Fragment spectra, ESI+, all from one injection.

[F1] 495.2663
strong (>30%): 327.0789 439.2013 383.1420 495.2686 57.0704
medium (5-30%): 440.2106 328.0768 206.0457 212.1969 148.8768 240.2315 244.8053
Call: The ion is C30H40O4P+. It comes off at 4.0 min.
Peak formulas, by exact mass: 495.2686: precursor; 440.2106: C26H33O4P+•; 439.2013: C26H32O4P+ loss of C4H8; 383.1420: C22H24O4P+ loss of C8H16; 327.0789: C18H16O4P+ loss of C12H24; 57.0704: C4H9+

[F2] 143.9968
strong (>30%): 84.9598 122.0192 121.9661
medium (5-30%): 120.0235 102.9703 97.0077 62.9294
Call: Unknown. It comes off at 6.7 min.

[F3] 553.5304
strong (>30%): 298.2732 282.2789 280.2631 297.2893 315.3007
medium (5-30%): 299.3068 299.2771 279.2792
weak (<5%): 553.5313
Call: C34H69N2O3+; most likely C34H68N2O3 as [M+H]+. No structure assigned. It comes off at 4.1 min.
Peak formulas, by exact mass: 553.5313: precursor; 315.3007: C18H39N2O2+; 299.3068: C18H39N2O+; 298.2732: C18H36NO2+; 297.2893: C18H37N2O+; 282.2789: C18H36NO+; 280.2631: C18H34NO+; 279.2792: C18H35N2+
Structure candidates for C34H68N2O3 [M+H]+, most likely first: CCCCCCCCCCCCCCCC(=O)NCCNC(=O)CCCCCCCCCCCCCCCO (in silico) 0.05; CCCCCCCCCCCCCCCC(=O)NCCNC(=O)C(O)CCCCCCCCCCCCCC (in silico) 0.05; not listed 0.90

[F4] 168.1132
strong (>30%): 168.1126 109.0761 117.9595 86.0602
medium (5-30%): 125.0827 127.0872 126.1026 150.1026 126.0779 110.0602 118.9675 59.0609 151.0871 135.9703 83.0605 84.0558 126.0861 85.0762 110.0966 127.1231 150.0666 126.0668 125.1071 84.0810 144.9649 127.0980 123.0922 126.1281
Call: The ion is C8H14N3O+. It comes off at 5.9 min.
Peak formulas, by exact mass: 168.1126: precursor; 151.0871: C8H11N2O+ loss of NH3; 150.1026: C8H12N3+ loss of H2O; 127.0872: C6H11N2O+ loss of C2H3N; 126.1026: C6H12N3+ loss of C2H2O; 126.0668: C5H8N3O+ loss of C3H6; 125.1071: C7H13N2+ loss of HNCO; 123.0922: C7H11N2+ loss of CH3NO; 110.0966: C7H12N+ loss of CH2N2O; 110.0602: C6H8NO+ loss of C2H6N2; 109.0761: C6H9N2+ loss of C2H5NO; 86.0602: C4H8NO+ loss of C4H6N2; 85.0762: C4H9N2+ loss of C4H5NO; 84.0810: C5H10N+ loss of C3H4N2O; 84.0558: C3H6N3+ loss of C5H8O; 83.0605: C4H7N2+ loss of C4H7NO; 59.0609: C2H7N2+ loss of C6H7NO

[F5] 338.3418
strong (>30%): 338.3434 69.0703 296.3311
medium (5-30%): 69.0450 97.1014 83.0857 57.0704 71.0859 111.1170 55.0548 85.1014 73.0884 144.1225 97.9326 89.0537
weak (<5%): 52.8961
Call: The ion is C22H44NO+. It comes off at 6.0 min.
Peak formulas, by exact mass: 338.3434: precursor; 296.3311: C20H42N+ loss of C2H2O; 111.1170: C8H15+; 97.1014: C7H13+; 85.1014: C6H13+; 83.0857: C6H11+; 71.0859: C5H11+; 69.0703: C5H9+; 57.0704: C4H9+; 55.0548: C4H7+

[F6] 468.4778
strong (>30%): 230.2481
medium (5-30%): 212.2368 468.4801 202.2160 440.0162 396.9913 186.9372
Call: C30H62NO2+; most likely C30H61NO2 as [M+H]+. No structure assigned. It comes off at 4.3 min.
Peak formulas, by exact mass: 468.4801: precursor; 230.2481: C14H32NO+; 212.2368: C14H30N+; 202.2160: C12H28NO+

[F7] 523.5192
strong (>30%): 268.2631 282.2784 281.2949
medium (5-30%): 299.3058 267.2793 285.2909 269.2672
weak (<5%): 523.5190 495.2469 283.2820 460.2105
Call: C33H67N2O2+; most likely C33H66N2O2 as [M+H]+. No structure assigned. Likely class: Fatty Acyls. It comes off at 4.7 min.
Peak formulas, by exact mass: 523.5190: precursor; 299.3058: C18H39N2O+; 285.2909: C17H37N2O+; 282.2784: C18H36NO+; 281.2949: C18H37N2+; 268.2631: C17H34NO+; 267.2793: C17H35N2+
Structure candidates for C33H66N2O2 [M+H]+, most likely first: N-[(hexadecanoylamino)methyl]hexadecanamide, CCCCCCCCCCCCCCCC(=O)NCNC(=O)CCCCCCCCCCCCCCC 0.11; CCCCCCCCCCCCCCCC(=O)NCCNC(=O)CCCCCCCCCCCCCC (in silico) 0.07; N-[3-(pentadecanoylamino)propyl]pentadecanamide, CCCCCCCCCCCCCCC(=O)NCCCNC(=O)CCCCCCCCCCCCCC 0.04; not listed 0.78

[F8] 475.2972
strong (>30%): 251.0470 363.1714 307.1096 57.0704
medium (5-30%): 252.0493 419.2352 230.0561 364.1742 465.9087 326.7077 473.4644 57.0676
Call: C28H44O4P+; most likely C28H43O4P as [M+H]+. No structure assigned. Likely class: Organic phosphoric acids and derivatives. It comes off at 5.7 min.
Peak formulas, by exact mass: 419.2352: C24H36O4P+ loss of C4H8; 363.1714: C20H28O4P+ loss of C8H16; 307.1096: C16H20O4P+ loss of C12H24; 251.0470: C12H12O4P+; 57.0704: C4H9+
Structure candidates for C28H43O4P [M+H]+, most likely first: bis(2,4-ditert-butylphenyl) hydrogen phosphate, CC(C)(C)c1ccc(OP(=O)(O)Oc2ccc(C(C)(C)C)cc2C(C)(C)C)c(C(C)(C)C)c1 0.41; not listed 0.59

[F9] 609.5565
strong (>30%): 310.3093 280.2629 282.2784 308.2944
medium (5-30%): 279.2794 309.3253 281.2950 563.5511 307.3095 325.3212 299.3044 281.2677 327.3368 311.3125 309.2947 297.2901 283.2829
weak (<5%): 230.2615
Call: Tentative composition C37H73N2O4+. It comes off at 4.0 min.
Peak formulas, by exact mass: 563.5511: C36H71N2O2+ loss of CH2O2; 327.3368: C20H43N2O+; 325.3212: C20H41N2O+; 310.3093: C20H40NO+; 309.3253: C20H41N2+; 308.2944: C20H38NO+; 307.3095: C20H39N2+; 299.3044: C18H39N2O+; 297.2901: C18H37N2O+; 282.2784: C18H36NO+; 281.2950: C18H37N2+; 280.2629: C18H34NO+; 279.2794: C18H35N2+

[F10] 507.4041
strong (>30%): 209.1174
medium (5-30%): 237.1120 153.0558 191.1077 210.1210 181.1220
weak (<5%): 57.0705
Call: C31H55O5+; most likely C31H54O5 as [M+H]+. No structure assigned. It comes off at 3.9 min.
Peak formulas, by exact mass: 237.1120: C13H17O4+; 209.1174: C12H17O3+; 181.1220: C11H17O2+; 57.0705: C4H9+

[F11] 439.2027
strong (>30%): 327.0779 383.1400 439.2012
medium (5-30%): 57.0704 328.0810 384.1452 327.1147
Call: C26H32O4P+; most likely C26H31O4P as [M+H]+. No structure assigned. It comes off at 4.0 min.
Peak formulas, by exact mass: 439.2012: precursor; 383.1400: C22H24O4P+ loss of C4H8; 327.1147: C19H20O3P+ loss of C7H12O; 327.0779: C18H16O4P+ loss of C8H16; 57.0704: C4H9+
Structure candidates for C26H31O4P [M+H]+, most likely first: bis(4-tert-butylphenyl) phenyl phosphate, CC(C)(C)c1ccc(OP(=O)(Oc2ccccc2)Oc2ccc(C(C)(C)C)cc2)cc1 0.16; bis(2-tert-butylphenyl) phenyl phosphate, CC(C)(C)c1ccccc1OP(=O)(Oc1ccccc1)Oc1ccccc1C(C)(C)C 0.15; (2,4-ditert-butylphenyl) diphenyl phosphate, CC(C)(C)c1ccc(OP(=O)(Oc2ccccc2)Oc2ccccc2)c(C(C)(C)C)c1 0.05; bis(3-tert-butylphenyl) phenyl phosphate, CC(C)(C)c1cccc(OP(=O)(Oc2ccccc2)Oc2cccc(C(C)(C)C)c2)c1 0.03; not listed 0.61

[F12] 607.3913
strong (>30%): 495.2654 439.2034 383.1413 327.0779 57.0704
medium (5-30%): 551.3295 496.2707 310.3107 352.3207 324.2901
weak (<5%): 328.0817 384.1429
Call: C38H56O4P+; most likely C38H55O4P as [M+H]+. No structure assigned. It comes off at 4.0 min.
Peak formulas, by exact mass: 551.3295: C34H48O4P+ loss of C4H8; 495.2654: C30H40O4P+ loss of C8H16; 439.2034: C26H32O4P+ loss of C12H24; 383.1413: C22H24O4P+; 327.0779: C18H16O4P+; 57.0704: C4H9+
Structure candidates for C38H55O4P [M+H]+, most likely first: CC(C)(C)c1ccc(OP(=O)(Oc2ccc(C(C)(C)C)cc2C(C)(C)C)Oc2ccc(C(C)(C)C)cc2C(C)(C)C)cc1 (in silico) 0.15; (2-tert-butylphenyl) bis(2,4-ditert-butylphenyl) phosphate, CC(C)(C)c1ccc(OP(=O)(Oc2ccccc2C(C)(C)C)Oc2ccc(C(C)(C)C)cc2C(C)(C)C)c(C(C)(C)C)c1 0.14; not listed 0.71

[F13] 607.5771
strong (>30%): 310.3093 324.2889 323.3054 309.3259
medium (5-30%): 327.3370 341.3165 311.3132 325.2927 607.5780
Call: C38H75N2O3+; most likely C38H74N2O3 as [M+H]+. No structure assigned. Likely class: Fatty Acyls. It comes off at 4.1 min.
Peak formulas, by exact mass: 607.5780: precursor; 341.3165: C20H41N2O2+; 327.3370: C20H43N2O+; 324.2889: C20H38NO2+; 323.3054: C20H39N2O+; 310.3093: C20H40NO+; 309.3259: C20H41N2+

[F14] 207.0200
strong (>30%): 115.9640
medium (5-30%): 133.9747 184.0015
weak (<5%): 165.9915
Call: No annotation. It comes off at 4.1 min.

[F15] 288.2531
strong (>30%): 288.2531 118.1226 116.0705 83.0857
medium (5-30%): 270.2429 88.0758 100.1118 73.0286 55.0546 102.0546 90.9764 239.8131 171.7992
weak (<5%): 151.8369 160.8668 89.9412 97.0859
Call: C16H34NO3+; most likely C16H33NO3 as [M+H]+. No structure assigned. It comes off at 10.4 min.
Peak formulas, by exact mass: 288.2531: precursor; 270.2429: C16H32NO2+ loss of H2O; 118.1226: C6H16NO+ loss of C10H18O2; 116.0705: C5H10NO2+ loss of C11H24O; 102.0546: C4H8NO2+ loss of C12H26O; 100.1118: C6H14N+ loss of C10H20O3; 88.0758: C4H10NO+; 83.0857: C6H11+; 73.0286: C3H5O2+; 55.0546: C4H7+

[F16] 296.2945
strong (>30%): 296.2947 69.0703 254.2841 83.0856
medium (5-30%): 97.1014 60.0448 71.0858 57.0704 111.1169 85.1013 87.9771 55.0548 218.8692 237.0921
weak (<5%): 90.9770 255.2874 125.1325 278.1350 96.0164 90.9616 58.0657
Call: The ion is C19H38NO+. It comes off at 5.8 min.
Peak formulas, by exact mass: 296.2947: precursor; 254.2841: C17H36N+ loss of C2H2O; 125.1325: C9H17+ loss of C10H21NO; 111.1169: C8H15+ loss of C11H23NO; 97.1014: C7H13+ loss of C12H25NO; 85.1013: C6H13+; 83.0856: C6H11+; 71.0858: C5H11+; 69.0703: C5H9+; 60.0448: C2H6NO+; 58.0657: C3H8N+; 57.0704: C4H9+; 55.0548: C4H7+

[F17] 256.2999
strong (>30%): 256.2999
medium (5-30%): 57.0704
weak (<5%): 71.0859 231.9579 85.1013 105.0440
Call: The ion is C17H38N+. It comes off at 6.1 min.
Peak formulas, by exact mass: 256.2999: precursor; 85.1013: C6H13+ loss of C11H25N; 71.0859: C5H11+ loss of C12H27N; 57.0704: C4H9+ loss of C13H29N

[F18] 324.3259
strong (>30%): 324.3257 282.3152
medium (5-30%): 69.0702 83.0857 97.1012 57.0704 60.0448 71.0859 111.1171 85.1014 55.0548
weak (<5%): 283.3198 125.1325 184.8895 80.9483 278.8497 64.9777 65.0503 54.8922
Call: The ion is C21H42NO+. It comes off at 5.9 min.
Peak formulas, by exact mass: 324.3257: precursor; 282.3152: C19H40N+ loss of C2H2O; 125.1325: C9H17+ loss of C12H25NO; 111.1171: C8H15+; 97.1012: C7H13+; 85.1014: C6H13+; 83.0857: C6H11+; 71.0859: C5H11+; 69.0702: C5H9+; 60.0448: C2H6NO+; 57.0704: C4H9+; 55.0548: C4H7+

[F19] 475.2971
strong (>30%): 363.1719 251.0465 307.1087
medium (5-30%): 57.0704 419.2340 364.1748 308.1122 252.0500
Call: C28H44O4P+; most likely C28H43O4P as [M+H]+. No structure assigned. It comes off at 4.7 min.
Peak formulas, by exact mass: 419.2340: C24H36O4P+ loss of C4H8; 363.1719: C20H28O4P+ loss of C8H16; 307.1087: C16H20O4P+ loss of C12H24; 251.0465: C12H12O4P+; 57.0704: C4H9+
Structure candidates for C28H43O4P [M+H]+, most likely first: bis(2,4-ditert-butylphenyl) hydrogen phosphate, CC(C)(C)c1ccc(OP(=O)(O)Oc2ccc(C(C)(C)C)cc2C(C)(C)C)c(C(C)(C)C)c1 0.30; bis(2,6-ditert-butylphenyl) hydrogen phosphate, CC(C)(C)c1cccc(C(C)(C)C)c1OP(=O)(O)Oc1c(C(C)(C)C)cccc1C(C)(C)C 0.07; CC(C)(C)CC(C)(C)c1ccc(OP(=O)(O)Oc2ccc(C(C)(C)CC(C)(C)C)cc2)cc1 0.04; bis(3,5-ditert-butylphenyl) hydrogen phosphate, CC(C)(C)c1cc(OP(=O)(O)Oc2cc(C(C)(C)C)cc(C(C)(C)C)c2)cc(C(C)(C)C)c1 0.03; not listed 0.56

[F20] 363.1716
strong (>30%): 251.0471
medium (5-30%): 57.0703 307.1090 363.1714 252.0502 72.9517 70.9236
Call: C20H28O4P+; most likely C20H27O4P as [M+H]+. No structure assigned. Likely class: Organic phosphoric acids and derivatives. It comes off at 5.0 min.
Peak formulas, by exact mass: 363.1714: precursor; 307.1090: C16H20O4P+ loss of C4H8; 251.0471: C12H12O4P+ loss of C8H16; 57.0703: C4H9+
Structure candidates for C20H27O4P [M+H]+, most likely first: bis(4-tert-butylphenyl) hydrogen phosphate, CC(C)(C)c1ccc(OP(=O)(O)Oc2ccc(C(C)(C)C)cc2)cc1 0.46; bis(2-tert-butylphenyl) hydrogen phosphate, CC(C)(C)c1ccccc1OP(=O)(O)Oc1ccccc1C(C)(C)C 0.05; not listed 0.49

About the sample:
Instrument: Q Exactive
Method: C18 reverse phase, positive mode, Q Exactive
Run type: blank
Data set: CMI - SEED - Cecum Metabolomics
Tags: rat, cecum, SEED, CMI
